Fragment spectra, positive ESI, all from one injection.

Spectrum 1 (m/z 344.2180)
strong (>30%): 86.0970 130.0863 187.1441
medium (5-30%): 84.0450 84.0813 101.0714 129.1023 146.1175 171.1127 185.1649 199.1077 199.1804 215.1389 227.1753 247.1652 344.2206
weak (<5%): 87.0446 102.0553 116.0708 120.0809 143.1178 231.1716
Ion C16H30N3O5+, likely [M+H]+ of C16H29N3O5; structure open. Class: Carboxylic acids and derivatives. Confidence 1.00. Observed at 235 s.
Assigned peaks: 84.0450 = C4H6NO+; 84.0813 = C5H10N+; 86.0970 = C5H12N+; 101.0714 = C4H9N2O+; 116.0708 = C5H10NO2+; 120.0809 = C8H10N+; 129.1023 = C6H13N2O+; 130.0863 = C6H12NO2+; 146.1175 = C7H16NO2+; 171.1127 = C8H15N2O2+; 185.1649 = C10H21N2O+; 187.1441 = C9H19N2O2+; 199.1077 = C9H15N2O3+; 199.1804 = C11H23N2O+; 215.1389 = C10H19N2O3+; 227.1753 = C12H23N2O2+; 247.1652 = C11H23N2O4+; 344.2206 = C16H30N3O5+ (precursor)

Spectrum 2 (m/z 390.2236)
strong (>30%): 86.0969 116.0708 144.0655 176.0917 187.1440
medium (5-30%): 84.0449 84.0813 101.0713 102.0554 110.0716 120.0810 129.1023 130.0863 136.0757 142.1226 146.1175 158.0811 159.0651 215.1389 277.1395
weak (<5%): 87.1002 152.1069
Ion C17H32N3O7+, likely [M+H]+ of C17H31N3O7; structure open. Confidence 0.99. Observed at 220 s.
Assigned peaks: 84.0449 = C4H6NO+; 84.0813 = C5H10N+; 86.0969 = C5H12N+; 101.0713 = C4H9N2O+; 102.0554 = C4H8NO2+; 110.0716 = C5H8N3+; 116.0708 = C5H10NO2+; 120.0810 = C8H10N+; 129.1023 = C6H13N2O+; 130.0863 = C6H12NO2+; 136.0757 = C8H10NO+; 142.1226 = C8H16NO+; 144.0655 = C6H10NO3+; 146.1175 = C7H16NO2+; 152.1069 = C9H14NO+; 158.0811 = C7H12NO3+; 159.0651 = C7H11O4+; 176.0917 = C7H14NO4+; 187.1440 = C9H19N2O2+; 215.1389 = C10H19N2O3+; 277.1395 = C11H21N2O6+

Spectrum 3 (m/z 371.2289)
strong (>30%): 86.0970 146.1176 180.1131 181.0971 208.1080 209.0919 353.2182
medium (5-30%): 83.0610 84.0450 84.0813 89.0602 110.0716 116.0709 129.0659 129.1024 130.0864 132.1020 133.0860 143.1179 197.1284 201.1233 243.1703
Ion C17H31N4O5+, likely [M+H]+ of C17H30N4O5; structure open. Class: Polypeptides. Confidence 0.99. Observed at 213 s.
Assigned peaks: 83.0610 = C4H7N2+; 84.0450 = C4H6NO+; 84.0813 = C5H10N+; 86.0970 = C5H12N+; 110.0716 = C5H8N3+; 116.0709 = C5H10NO2+; 129.0659 = C5H9N2O2+; 129.1024 = C6H13N2O+; 130.0864 = C6H12NO2+; 132.1020 = C6H14NO2+; 143.1179 = C7H15N2O+; 146.1176 = C7H16NO2+; 180.1131 = C9H14N3O+; 181.0971 = C9H13N2O2+; 197.1284 = C10H17N2O2+; 201.1233 = C9H17N2O3+; 208.1080 = C10H14N3O2+; 209.0919 = C10H13N2O3+; 243.1703 = C12H23N2O3+; 353.2182 = C17H29N4O4+

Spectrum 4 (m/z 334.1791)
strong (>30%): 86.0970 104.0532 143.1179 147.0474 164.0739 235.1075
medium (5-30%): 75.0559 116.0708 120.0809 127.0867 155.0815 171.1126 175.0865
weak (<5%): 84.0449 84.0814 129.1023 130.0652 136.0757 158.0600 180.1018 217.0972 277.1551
Ion C14H28N3O4S+, likely [M+H]+ of C14H27N3O4S; structure open. Confidence 0.98. Observed at 249 s.
Assigned peaks: 75.0559 = C2H7N2O+; 86.0970 = C5H12N+; 104.0532 = C4H10NS+; 116.0708 = C5H10NO2+; 120.0809 = C8H10N+; 127.0867 = C6H11N2O+; 143.1179 = C7H15N2O+; 147.0474 = C6H11O2S+; 155.0815 = C7H11N2O2+; 164.0739 = C6H14NO2S+; 171.1126 = C8H15N2O2+; 175.0865 = C10H11N2O+

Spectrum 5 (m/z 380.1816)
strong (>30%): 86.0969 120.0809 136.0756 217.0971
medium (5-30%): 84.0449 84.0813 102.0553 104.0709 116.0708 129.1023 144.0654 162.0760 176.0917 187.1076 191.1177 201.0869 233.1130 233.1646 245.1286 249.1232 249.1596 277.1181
Ion C18H26N3O6+, likely [M+H]+ of C18H25N3O6; structure open. Confidence 0.98. Observed at 226 s.
Assigned peaks: 84.0449 = C4H6NO+; 84.0813 = C5H10N+; 86.0969 = C5H12N+; 102.0553 = C4H8NO2+; 104.0709 = C4H10NO2+; 116.0708 = C5H10NO2+; 120.0809 = C8H10N+; 129.1023 = C6H13N2O+; 136.0756 = C8H10NO+; 144.0654 = C6H10NO3+; 162.0760 = C6H12NO4+; 176.0917 = C7H14NO4+; 187.1076 = C8H15N2O3+; 191.1177 = C11H15N2O+; 201.0869 = C8H13N2O4+; 217.0971 = C12H13N2O2+; 233.1130 = C9H17N2O5+; 233.1646 = C14H21N2O+; 245.1286 = C14H17N2O2+; 249.1232 = C13H17N2O3+; 249.1596 = C14H21N2O2+; 277.1181 = C14H17N2O4+

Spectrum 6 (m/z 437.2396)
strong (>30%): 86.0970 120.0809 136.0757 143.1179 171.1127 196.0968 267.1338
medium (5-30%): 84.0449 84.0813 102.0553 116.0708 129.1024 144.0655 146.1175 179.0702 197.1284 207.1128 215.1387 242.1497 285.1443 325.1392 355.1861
Ion C21H33N4O6+, likely [M+H]+ of C21H32N4O6; structure open. Confidence 0.95. Observed at 255 s.
Assigned peaks: 84.0449 = C4H6NO+; 84.0813 = C5H10N+; 86.0970 = C5H12N+; 102.0553 = C4H8NO2+; 116.0708 = C5H10NO2+; 120.0809 = C8H10N+; 129.1024 = C6H13N2O+; 136.0757 = C8H10NO+; 143.1179 = C7H15N2O+; 144.0655 = C6H10NO3+; 146.1175 = C7H16NO2+; 171.1127 = C8H15N2O2+; 179.0702 = C10H11O3+; 196.0968 = C10H14NO3+; 197.1284 = C10H17N2O2+; 207.1128 = C11H15N2O2+; 215.1387 = C10H19N2O3+; 242.1497 = C11H20N3O3+; 267.1338 = C13H19N2O4+; 285.1443 = C13H21N2O5+; 325.1392 = C15H21N2O6+; 355.1861 = C17H27N2O6+

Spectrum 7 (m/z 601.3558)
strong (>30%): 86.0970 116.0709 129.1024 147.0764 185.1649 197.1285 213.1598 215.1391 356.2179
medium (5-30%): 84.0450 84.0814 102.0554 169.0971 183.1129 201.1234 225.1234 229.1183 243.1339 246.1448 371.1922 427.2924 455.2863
Ion C27H49N6O9+, likely [M+H]+ of C27H48N6O9; structure open. Confidence 0.99. Observed at 233 s.
Assigned peaks: 84.0450 = C4H6NO+; 84.0814 = C5H10N+; 86.0970 = C5H12N+; 102.0554 = C4H8NO2+; 116.0709 = C5H10NO2+; 129.1024 = C6H13N2O+; 147.0764 = C5H11N2O3+; 169.0971 = C8H13N2O2+; 183.1129 = C9H15N2O2+; 185.1649 = C10H21N2O+; 197.1285 = C10H17N2O2+; 201.1234 = C9H17N2O3+; 213.1598 = C11H21N2O2+; 215.1391 = C10H19N2O3+; 225.1234 = C11H17N2O3+; 229.1183 = C10H17N2O4+; 243.1339 = C11H19N2O4+; 246.1448 = C10H20N3O4+; 356.2179 = C17H30N3O5+; 371.1922 = C16H27N4O6+; 427.2924 = C21H39N4O5+; 455.2863 = C22H39N4O6+

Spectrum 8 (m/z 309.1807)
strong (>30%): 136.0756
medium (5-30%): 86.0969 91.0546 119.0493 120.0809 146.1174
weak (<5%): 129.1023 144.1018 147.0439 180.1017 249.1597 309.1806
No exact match. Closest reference: H-Tyr-Leu-OH, CC(C)CC(NC(=O)C(N)Cc1ccc(O)cc1)C(=O)O ([M+H]+ 295.1652), shifted by +14.0157 (+CH2). That gives C16H24N2O4 ([M+H]+). Probably one more CH2 (methylated form or homolog); the site is not known. The formula is firmer than the structure. Observed at 251 s.
Assigned peaks: 86.0969 = C5H12N+; 91.0546 = C7H7+; 119.0493 = C8H7O+; 120.0809 = C8H10N+; 129.1023 = C6H13N2O+; 136.0756 = C8H10NO+; 144.1018 = C7H14NO2+; 146.1174 = C7H16NO2+; 180.1017 = C10H14NO2+; 249.1597 = C14H21N2O2+; 309.1806 = C16H25N2O4+ (precursor)

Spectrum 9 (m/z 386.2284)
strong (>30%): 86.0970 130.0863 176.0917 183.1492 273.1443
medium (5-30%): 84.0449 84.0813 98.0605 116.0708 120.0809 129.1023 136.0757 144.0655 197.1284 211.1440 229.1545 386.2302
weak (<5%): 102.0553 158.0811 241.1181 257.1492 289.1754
Ion C18H32N3O6+, likely [M+H]+ of C18H31N3O6; structure open. Confidence 1.00. Observed at 233 s.
Assigned peaks: 84.0449 = C4H6NO+; 84.0813 = C5H10N+; 86.0970 = C5H12N+; 98.0605 = C5H8NO+; 116.0708 = C5H10NO2+; 120.0809 = C8H10N+; 129.1023 = C6H13N2O+; 130.0863 = C6H12NO2+; 136.0757 = C8H10NO+; 144.0655 = C6H10NO3+; 158.0811 = C7H12NO3+; 176.0917 = C7H14NO4+; 183.1492 = C10H19N2O+; 197.1284 = C10H17N2O2+; 211.1440 = C11H19N2O2+; 229.1545 = C11H21N2O3+; 257.1492 = C12H21N2O4+; 273.1443 = C12H21N2O5+; 289.1754 = C13H25N2O5+; 386.2302 = C18H32N3O6+ (precursor)

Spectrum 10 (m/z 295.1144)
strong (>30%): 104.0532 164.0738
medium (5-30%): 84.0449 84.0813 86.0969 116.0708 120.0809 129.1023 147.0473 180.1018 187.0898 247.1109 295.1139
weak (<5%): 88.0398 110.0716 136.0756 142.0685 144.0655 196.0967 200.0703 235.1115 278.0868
Ion C11H23N2O3S2+, likely [M+H]+ of C11H22N2O3S2; structure open. Confidence 0.99. Observed at 220 s.
Assigned peaks: 84.0449 = C4H6NO+; 84.0813 = C5H10N+; 86.0969 = C5H12N+; 104.0532 = C4H10NS+; 116.0708 = C5H10NO2+; 120.0809 = C8H10N+; 129.1023 = C6H13N2O+; 144.0655 = C6H10NO3+; 147.0473 = C6H11O2S+; 164.0738 = C6H14NO2S+; 180.1018 = C10H14NO2+; 187.0898 = C8H15N2OS+; 247.1109 = C10H19N2O3S+; 295.1139 = C11H23N2O3S2+ (precursor)
Ranked candidates for C11H22N2O3S2 [M+H]+: 19% COC(=O)C(CCSC)NC(=O)C(N)CCSC (in silico); 81% none of these

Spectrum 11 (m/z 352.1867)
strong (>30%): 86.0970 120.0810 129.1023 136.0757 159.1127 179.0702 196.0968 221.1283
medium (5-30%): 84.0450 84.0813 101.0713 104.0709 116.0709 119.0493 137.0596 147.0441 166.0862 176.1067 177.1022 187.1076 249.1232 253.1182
Ion C17H26N3O5+, likely [M+H]+ of C17H25N3O5; structure open. Confidence 0.98. Observed at 216 s.
Assigned peaks: 84.0450 = C4H6NO+; 84.0813 = C5H10N+; 86.0970 = C5H12N+; 101.0713 = C4H9N2O+; 104.0709 = C4H10NO2+; 116.0709 = C5H10NO2+; 119.0493 = C8H7O+; 120.0810 = C8H10N+; 129.1023 = C6H13N2O+; 136.0757 = C8H10NO+; 137.0596 = C8H9O2+; 147.0441 = C9H7O2+; 159.1127 = C7H15N2O2+; 166.0862 = C9H12NO2+; 176.1067 = C11H14NO+; 177.1022 = C10H13N2O+; 179.0702 = C10H11O3+; 187.1076 = C8H15N2O3+; 196.0968 = C10H14NO3+; 221.1283 = C12H17N2O2+; 249.1232 = C13H17N2O3+; 253.1182 = C12H17N2O4+

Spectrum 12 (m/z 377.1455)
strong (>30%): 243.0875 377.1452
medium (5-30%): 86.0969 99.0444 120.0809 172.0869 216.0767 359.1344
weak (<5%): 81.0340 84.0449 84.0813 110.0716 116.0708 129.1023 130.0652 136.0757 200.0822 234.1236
Formula C17H20N4O6, ion [M+H]+. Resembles Riboflavin (Cc1cc2nc3c(=O)[nH]c(=O)nc-3n(CC(O)C(O)C(O)CO)c2cc1C) but not peak for peak; possibly an isomer. Observed at 221 s.
Assigned peaks: 81.0340 = C5H5O+; 99.0444 = C5H7O2+; 172.0869 = C10H10N3+; 200.0822 = C11H10N3O+; 216.0767 = C11H10N3O2+; 359.1344 = C17H19N4O5+; 377.1452 = C17H21N4O6+ (precursor)

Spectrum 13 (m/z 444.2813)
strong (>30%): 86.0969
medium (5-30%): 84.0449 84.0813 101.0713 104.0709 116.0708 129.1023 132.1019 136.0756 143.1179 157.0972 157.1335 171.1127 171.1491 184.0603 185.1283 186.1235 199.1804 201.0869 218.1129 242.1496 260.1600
Ion C20H38N5O6+, likely [M+H]+ of C20H37N5O6; structure open. Confidence 0.90. Observed at 215 s.
Assigned peaks: 84.0449 = C4H6NO+; 84.0813 = C5H10N+; 86.0969 = C5H12N+; 101.0713 = C4H9N2O+; 104.0709 = C4H10NO2+; 116.0708 = C5H10NO2+; 129.1023 = C6H13N2O+; 132.1019 = C6H14NO2+; 136.0756 = C8H10NO+; 143.1179 = C7H15N2O+; 157.0972 = C7H13N2O2+; 157.1335 = C8H17N2O+; 171.1127 = C8H15N2O2+; 171.1491 = C9H19N2O+; 184.0603 = C8H10NO4+; 185.1283 = C9H17N2O2+; 186.1235 = C8H16N3O2+; 199.1804 = C11H23N2O+; 201.0869 = C8H13N2O4+; 218.1129 = C8H16N3O4+; 242.1496 = C11H20N3O3+; 260.1600 = C11H22N3O4+

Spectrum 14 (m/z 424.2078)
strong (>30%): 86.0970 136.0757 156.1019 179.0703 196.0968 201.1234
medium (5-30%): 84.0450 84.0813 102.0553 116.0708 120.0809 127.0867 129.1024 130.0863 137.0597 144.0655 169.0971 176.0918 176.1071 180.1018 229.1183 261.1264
Ion C20H30N3O7+, likely [M+H]+ of C20H29N3O7; structure open. Confidence 0.99. Observed at 244 s.
Assigned peaks: 84.0450 = C4H6NO+; 84.0813 = C5H10N+; 86.0970 = C5H12N+; 102.0553 = C4H8NO2+; 116.0708 = C5H10NO2+; 120.0809 = C8H10N+; 127.0867 = C6H11N2O+; 129.1024 = C6H13N2O+; 130.0863 = C6H12NO2+; 136.0757 = C8H10NO+; 137.0597 = C8H9O2+; 144.0655 = C6H10NO3+; 156.1019 = C8H14NO2+; 169.0971 = C8H13N2O2+; 176.0918 = C7H14NO4+; 176.1071 = C11H14NO+; 179.0703 = C10H11O3+; 180.1018 = C10H14NO2+; 196.0968 = C10H14NO3+; 201.1234 = C9H17N2O3+; 229.1183 = C10H17N2O4+

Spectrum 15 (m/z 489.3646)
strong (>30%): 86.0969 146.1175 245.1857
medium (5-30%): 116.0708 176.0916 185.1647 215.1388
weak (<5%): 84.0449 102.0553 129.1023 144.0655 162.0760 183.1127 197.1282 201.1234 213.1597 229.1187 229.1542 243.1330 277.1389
The ion is C24H49N4O6+. Class: Carboxylic acids and derivatives. Confidence 0.99. Observed at 236 s.
Assigned peaks: 84.0449 = C4H6NO+; 86.0969 = C5H12N+; 116.0708 = C5H10NO2+; 146.1175 = C7H16NO2+; 176.0916 = C7H14NO4+; 185.1647 = C10H21N2O+; 215.1388 = C10H19N2O3+; 245.1857 = C12H25N2O3+

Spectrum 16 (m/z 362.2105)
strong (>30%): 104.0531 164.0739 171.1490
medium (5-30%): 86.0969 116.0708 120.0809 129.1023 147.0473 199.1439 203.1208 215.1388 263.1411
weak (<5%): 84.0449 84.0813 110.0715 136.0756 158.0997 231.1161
Ion C16H32N3O4S+, likely [M+H]+ of C16H31N3O4S; structure open. Confidence 0.99. Observed at 244 s.
Assigned peaks: 84.0813 = C5H10N+; 86.0969 = C5H12N+; 104.0531 = C4H10NS+; 116.0708 = C5H10NO2+; 120.0809 = C8H10N+; 129.1023 = C6H13N2O+; 147.0473 = C6H11O2S+; 164.0739 = C6H14NO2S+; 171.1490 = C9H19N2O+; 199.1439 = C10H19N2O2+; 203.1208 = C9H19N2OS+; 215.1388 = C10H19N2O3+

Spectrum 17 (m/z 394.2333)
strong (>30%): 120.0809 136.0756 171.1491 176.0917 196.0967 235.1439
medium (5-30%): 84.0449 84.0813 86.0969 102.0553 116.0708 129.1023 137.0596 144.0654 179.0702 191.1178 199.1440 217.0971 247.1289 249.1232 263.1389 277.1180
Ion C20H32N3O5+, likely [M+H]+ of C20H31N3O5; structure open. Confidence 1.00. Observed at 245 s.
Assigned peaks: 84.0449 = C4H6NO+; 84.0813 = C5H10N+; 86.0969 = C5H12N+; 102.0553 = C4H8NO2+; 116.0708 = C5H10NO2+; 120.0809 = C8H10N+; 129.1023 = C6H13N2O+; 136.0756 = C8H10NO+; 137.0596 = C8H9O2+; 144.0654 = C6H10NO3+; 171.1491 = C9H19N2O+; 176.0917 = C7H14NO4+; 179.0702 = C10H11O3+; 191.1178 = C11H15N2O+; 196.0967 = C10H14NO3+; 199.1440 = C10H19N2O2+; 217.0971 = C12H13N2O2+; 235.1439 = C13H19N2O2+; 247.1289 = C10H19N2O5+; 249.1232 = C13H17N2O3+; 263.1389 = C14H19N2O3+; 277.1180 = C14H17N2O4+

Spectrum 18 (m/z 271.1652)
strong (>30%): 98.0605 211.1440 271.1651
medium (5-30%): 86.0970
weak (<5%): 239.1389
Best ion formula, uncertain: C13H23N2O4+. Class: Carboxylic acids and derivatives. Confidence 0.82. Observed at 246 s.
Assigned peaks: 86.0970 = C5H12N+; 98.0605 = C5H8NO+; 211.1440 = C11H19N2O2+; 271.1651 = C13H23N2O4+ (precursor)

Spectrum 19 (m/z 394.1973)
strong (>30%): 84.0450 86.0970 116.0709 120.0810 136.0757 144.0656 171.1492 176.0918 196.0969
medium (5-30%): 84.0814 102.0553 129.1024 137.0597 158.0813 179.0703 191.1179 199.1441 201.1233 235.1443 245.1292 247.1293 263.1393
Ion C19H28N3O6+, likely [M+H]+ of C19H27N3O6; structure open. Confidence 0.97. Observed at 248 s.
Assigned peaks: 84.0450 = C4H6NO+; 84.0814 = C5H10N+; 86.0970 = C5H12N+; 102.0553 = C4H8NO2+; 116.0709 = C5H10NO2+; 120.0810 = C8H10N+; 129.1024 = C6H13N2O+; 136.0757 = C8H10NO+; 137.0597 = C8H9O2+; 144.0656 = C6H10NO3+; 158.0813 = C7H12NO3+; 171.1492 = C9H19N2O+; 176.0918 = C7H14NO4+; 179.0703 = C10H11O3+; 191.1179 = C11H15N2O+; 196.0969 = C10H14NO3+; 199.1441 = C10H19N2O2+; 201.1233 = C9H17N2O3+; 235.1443 = C13H19N2O2+; 245.1292 = C14H17N2O2+; 247.1293 = C10H19N2O5+; 263.1393 = C14H19N2O3+

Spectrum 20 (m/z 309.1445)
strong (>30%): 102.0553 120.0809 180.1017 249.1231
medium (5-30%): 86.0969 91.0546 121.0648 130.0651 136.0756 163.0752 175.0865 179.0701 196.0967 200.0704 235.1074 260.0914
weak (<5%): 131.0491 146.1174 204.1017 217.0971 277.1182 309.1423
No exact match. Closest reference: 3-amino-4-((1-methoxy-1-oxo-3-phenylpropan-2-yl)amino)-2-oxobutanoic acid, COC(=O)C(Cc1ccccc1)NCC(N)C(=O)C(=O)O ([M+H]+ 295.1288), shifted by +14.0157 (+CH2). Formula C15H20N2O5, [M+H]+. Suggests one more CH2 (methylated form or homolog). Treat the relationship as a lead only. Observed at 246 s.
Assigned peaks: 91.0546 = C7H7+; 102.0553 = C4H8NO2+; 120.0809 = C8H10N+; 121.0648 = C8H9O+; 130.0651 = C9H8N+; 131.0491 = C9H7O+; 163.0752 = C10H11O2+; 175.0865 = C10H11N2O+; 180.1017 = C10H14NO2+; 200.0704 = C12H10NO2+; 204.1017 = C12H14NO2+; 217.0971 = C12H13N2O2+; 235.1074 = C12H15N2O3+; 249.1231 = C13H17N2O3+; 260.0914 = C14H14NO4+; 277.1182 = C14H17N2O4+; 309.1423 = C15H21N2O5+ (precursor)

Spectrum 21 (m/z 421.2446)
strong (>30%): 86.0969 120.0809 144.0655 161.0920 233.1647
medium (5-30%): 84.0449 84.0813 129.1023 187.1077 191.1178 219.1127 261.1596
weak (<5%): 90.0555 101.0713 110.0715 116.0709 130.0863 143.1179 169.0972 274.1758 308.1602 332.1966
Ion C21H33N4O5+, likely [M+H]+ of C21H32N4O5; structure open. Confidence 0.99. Observed at 234 s.
Assigned peaks: 84.0449 = C4H6NO+; 84.0813 = C5H10N+; 86.0969 = C5H12N+; 116.0709 = C5H10NO2+; 120.0809 = C8H10N+; 129.1023 = C6H13N2O+; 144.0655 = C6H10NO3+; 161.0920 = C6H13N2O3+; 187.1077 = C8H15N2O3+; 191.1178 = C11H15N2O+; 219.1127 = C12H15N2O2+; 233.1647 = C14H21N2O+; 261.1596 = C15H21N2O2+

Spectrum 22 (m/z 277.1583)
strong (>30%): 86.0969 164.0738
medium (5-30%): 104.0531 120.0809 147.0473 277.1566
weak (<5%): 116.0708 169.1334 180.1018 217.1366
Level 3: related to the [M+H]+ ion of Leu-met, CSCCC(NC(=O)C(N)CC(C)C)C(=O)O, with +CH2 (+14.0157 Da). So [M+H]+ of C12H24N2O3S. Suggests one more CH2 (methylated form or homolog). Treat the relationship as a lead only. Observed at 224 s.
Assigned peaks: 86.0969 = C5H12N+; 104.0531 = C4H10NS+; 116.0708 = C5H10NO2+; 120.0809 = C8H10N+; 147.0473 = C6H11O2S+; 164.0738 = C6H14NO2S+; 169.1334 = C9H17N2O+; 277.1566 = C12H25N2O3S+ (precursor)

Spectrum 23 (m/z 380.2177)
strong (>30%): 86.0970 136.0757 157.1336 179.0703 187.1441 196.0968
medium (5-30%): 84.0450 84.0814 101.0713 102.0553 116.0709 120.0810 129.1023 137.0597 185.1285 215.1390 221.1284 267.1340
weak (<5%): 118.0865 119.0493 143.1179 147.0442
Ion C19H30N3O5+, likely [M+H]+ of C19H29N3O5; structure open. Confidence 0.99. Observed at 248 s.
Assigned peaks: 84.0450 = C4H6NO+; 84.0814 = C5H10N+; 86.0970 = C5H12N+; 101.0713 = C4H9N2O+; 102.0553 = C4H8NO2+; 116.0709 = C5H10NO2+; 118.0865 = C5H12NO2+; 119.0493 = C8H7O+; 120.0810 = C8H10N+; 129.1023 = C6H13N2O+; 136.0757 = C8H10NO+; 137.0597 = C8H9O2+; 143.1179 = C7H15N2O+; 147.0442 = C9H7O2+; 157.1336 = C8H17N2O+; 179.0703 = C10H11O3+; 185.1285 = C9H17N2O2+; 187.1441 = C9H19N2O2+; 196.0968 = C10H14NO3+; 215.1390 = C10H19N2O3+; 221.1284 = C12H17N2O2+; 267.1340 = C13H19N2O4+

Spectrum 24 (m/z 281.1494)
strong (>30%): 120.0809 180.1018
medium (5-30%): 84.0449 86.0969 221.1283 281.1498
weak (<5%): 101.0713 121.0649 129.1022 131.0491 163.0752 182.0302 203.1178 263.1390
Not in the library, but it fragments like 3-amino-4-((1-methoxy-1-oxo-3-phenylpropan-2-yl)amino)-2-oxobutanoic acid (COC(=O)C(Cc1ccccc1)NCC(N)C(=O)C(=O)O) offset by -13.9793 = +H2 -O. Likely C14H20N2O4, observed as [M+H]+. Treat the relationship as a lead only. Observed at 215 s.
Assigned peaks: 84.0449 = C4H6NO+; 120.0809 = C8H10N+; 121.0649 = C8H9O+; 131.0491 = C9H7O+; 163.0752 = C10H11O2+; 180.1018 = C10H14NO2+; 203.1178 = C12H15N2O+; 221.1283 = C12H17N2O2+; 263.1390 = C14H19N2O3+; 281.1498 = C14H21N2O4+ (precursor)

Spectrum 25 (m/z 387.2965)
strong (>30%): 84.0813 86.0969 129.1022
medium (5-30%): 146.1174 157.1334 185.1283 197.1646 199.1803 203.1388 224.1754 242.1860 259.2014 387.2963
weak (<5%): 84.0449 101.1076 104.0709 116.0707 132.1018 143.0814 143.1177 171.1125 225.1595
Ion C19H39N4O4+, likely [M+H]+ of C19H38N4O4; structure open. Confidence 0.98. Observed at 221 s.
Assigned peaks: 84.0813 = C5H10N+; 86.0969 = C5H12N+; 101.1076 = C5H13N2+; 129.1022 = C6H13N2O+; 143.1177 = C7H15N2O+; 146.1174 = C7H16NO2+; 157.1334 = C8H17N2O+; 185.1283 = C9H17N2O2+; 197.1646 = C11H21N2O+; 199.1803 = C11H23N2O+; 203.1388 = C9H19N2O3+; 224.1754 = C12H22N3O+; 242.1860 = C12H24N3O2+; 259.2014 = C13H27N2O3+; 387.2963 = C19H39N4O4+ (precursor)

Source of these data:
Source given for the study: environmental samples
MS platform: Q Exactive
Extract: PPL solid-phase extraction
Method: positive mode
Material: seawater dissolved organic matter
Title: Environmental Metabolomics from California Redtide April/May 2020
